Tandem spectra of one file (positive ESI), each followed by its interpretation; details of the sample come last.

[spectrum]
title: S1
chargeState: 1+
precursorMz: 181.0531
163.0425 (1.000) = C6H11O3S+ (loss of H2O)
181.0531 (0.612) = C6H13O4S+ precursor
81.0342 (0.399) = C5H5O+
99.0446 (0.288) = C5H7O2+ (loss of CH6O2S)
82.0420 (0.211)
117.0550 (0.119) = C5H9O3+ (loss of CH4OS)
100.0524 (0.024)
Tentative composition C6H13O4S+. This ion alone may not settle the call. Estimated probability 0.65. Elutes at 0.8 min.

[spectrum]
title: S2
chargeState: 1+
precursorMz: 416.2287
416.2283 (1.000) = C20H34NO8+ precursor
236.1493 (0.794) = C10H22NO5+
398.2177 (0.606) = C20H32NO7+ (loss of H2O)
144.1019 (0.101) = C7H14NO2+
163.0756 (0.063) = C10H11O2+
135.0806 (0.062) = C9H11O+
107.0497 (0.034) = C7H7O+
117.0703 (0.026)
79.0545 (0.020)
218.1399 (0.019)
162.1131 (0.018)
286.0296 (0.017)
237.1128 (0.017)
145.0651 (0.016)
Best formula C20H33NO8 as [M+H]+; not identified further. Elutes at 3.4 min.

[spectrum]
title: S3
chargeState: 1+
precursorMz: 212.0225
212.0226 (1.000) = C5H10NO6S+ precursor
114.0554 (0.733) = C5H8NO2+ (loss of H2O4S)
166.0171 (0.523) = C4H8NO4S+ (loss of CH2O2)
132.0658 (0.269) = C5H10NO3+ (loss of SO3)
86.0607 (0.120) = C4H8NO+
170.9704 (0.023)
Ion C5H10NO6S+, likely [M+H]+ of C5H9NO6S; structure open. Likely class: Carboxylic acids and derivatives. Estimated probability 0.78. Elutes at 0.6 min.

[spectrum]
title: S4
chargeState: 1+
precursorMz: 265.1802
247.1693 (1.000) = C16H23O2+ (loss of H2O)
107.0860 (0.943) = C8H11+
149.0962 (0.506) = C10H13O+
229.1588 (0.494) = C16H21O+ (loss of 2 H2O)
265.1802 (0.487) = C16H25O3+ precursor
81.0705 (0.417) = C6H9+
145.1014 (0.417) = C11H13+
143.0705 (0.378)
79.0549 (0.361) = C6H7+
201.1639 (0.351) = C15H21+ (loss of CH2O2 + H2O)
95.0862 (0.341) = C7H11+
97.0653 (0.332) = C6H9O+
105.0704 (0.324) = C8H9+
135.0806 (0.307) = C9H11O+
93.0704 (0.305) = C7H9+
91.0549 (0.299) = C7H7+
133.1013 (0.299) = C10H13+
131.0858 (0.276) = C10H11+
119.0860 (0.238) = C9H11+
121.1014 (0.218) = C9H13+
219.1744 (0.183) = C15H23O+ (loss of CH2O2)
159.1171 (0.174) = C12H15+
109.0653 (0.164) = C7H9O+
117.0702 (0.163) = C9H9+
137.0961 (0.160) = C9H13O+
95.0497 (0.151) = C6H7O+
109.1015 (0.150) = C8H13+
187.1118 (0.146)
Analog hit: FA 18:2;O3 | [M+H-2H2O]+ | delta -28.0313 | -C2H4. Ion formula C16H25O3+. The link is tentative. Elutes at 3.8 min.

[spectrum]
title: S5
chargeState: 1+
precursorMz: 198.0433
152.0378 (1.000) = C4H10NO3S+ (loss of CH2O2)
198.0433 (0.707) = C5H12NO5S+ precursor
115.9579 (0.035)
133.9681 (0.034)
Ion C5H12NO5S+, likely [M+H]+ of C5H11NO5S; structure open. Likely class: Carboxylic acids and derivatives. Estimated probability 0.97. Elutes at 0.7 min.
Ranked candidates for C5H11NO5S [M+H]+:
- Tauropine, CC(NCCS(=O)(=O)O)C(=O)O 0.20
- other 0.80

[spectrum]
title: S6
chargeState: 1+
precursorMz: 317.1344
317.1348 (1.000) = C13H21N2O7+ precursor
214.1311 (0.211)
258.1216 (0.186) = C11H18N2O5+•
199.1086 (0.057) = C9H15N2O3+
185.1057 (0.054)
302.1111 (0.037) = C12H18N2O7+•
271.1302 (0.026) = C12H19N2O5+ (loss of CH2O2)
293.8066 (0.026)
80.9486 (0.024)
225.1166 (0.024)
Ion C13H21N2O7+, likely [M+H]+ of C13H20N2O7; structure open. Likely class: Carboxylic acids and derivatives. Estimated probability 0.99. Elutes at 0.8 min.
Ranked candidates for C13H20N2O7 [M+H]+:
- COC1=C(NC(C)C(=O)O)CC(O)(CO)CC1=NCC(=O)O (in silico) 0.11
- COC1=C(NC(CO)C(=O)O)CC(CO)CC1=NCC(=O)O 0.07
- COC1=C(N(C)CC(=O)O)CC(O)(CO)CC1=NCC(=O)O (in silico) 0.04
- other 0.78

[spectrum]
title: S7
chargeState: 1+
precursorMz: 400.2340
400.2333 (1.000) = C20H34NO7+ precursor
236.1495 (0.638) = C10H22NO5+
382.2230 (0.207) = C20H32NO6+ (loss of H2O)
144.1022 (0.091) = C7H14NO2+
91.0547 (0.049) = C7H7+
236.1259 (0.035)
137.0974 (0.023)
81.0341 (0.021)
162.1127 (0.020)
166.9897 (0.018)
323.8099 (0.018)
141.1016 (0.017)
182.2215 (0.017)
Level 4: C20H33NO7 | [M+H]+. Elutes at 3.4 min.

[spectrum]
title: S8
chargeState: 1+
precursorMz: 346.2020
346.2015 (1.000) = C20H28NO4+ precursor
260.1282 (0.180) = C15H18NO3+ (loss of C5H10O)
328.1910 (0.174) = C20H26NO3+ (loss of H2O)
174.0550 (0.098) = C10H8NO2+
242.1177 (0.080) = C15H16NO2+
266.1911 (0.063) = C19H24N+ (loss of CH4O4)
193.0736 (0.038) = C10H11NO3+•
284.2008 (0.038)
310.1806 (0.036) = C20H24NO2+ (loss of 2 H2O)
130.0655 (0.036) = C9H8N+
184.1120 (0.032) = C13H14N+
272.1294 (0.030) = C16H18NO3+ (loss of C4H10O)
198.1280 (0.029) = C14H16N+
197.1207 (0.029) = C14H15N+•
182.0969 (0.027) = C13H12N+
208.1124 (0.024)
196.1119 (0.023) = C14H14N+
146.0603 (0.022) = C9H8NO+
259.1203 (0.016)
131.0731 (0.016)
192.0657 (0.015) = C10H10NO3+
175.0629 (0.015)
210.1280 (0.014) = C15H16N+
254.1181 (0.014)
260.1543 (0.014)
241.1120 (0.013)
228.1016 (0.012)
253.7591 (0.012)
Composition C20H28NO4+; not identified further. Estimated probability 1.00. Elutes at 3.4 min.

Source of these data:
Sample origin: Stachytarpheta cayennensis
MS platform: Q Exactive
Preparation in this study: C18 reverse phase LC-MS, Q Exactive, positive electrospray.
Sample metadata: material: plant; latitude and longitude as deposited: 21.64 N, 158.07 W; method: C18 reverse phase, positive mode, Q Exactive; extract: methanol-water (4:1)
Title: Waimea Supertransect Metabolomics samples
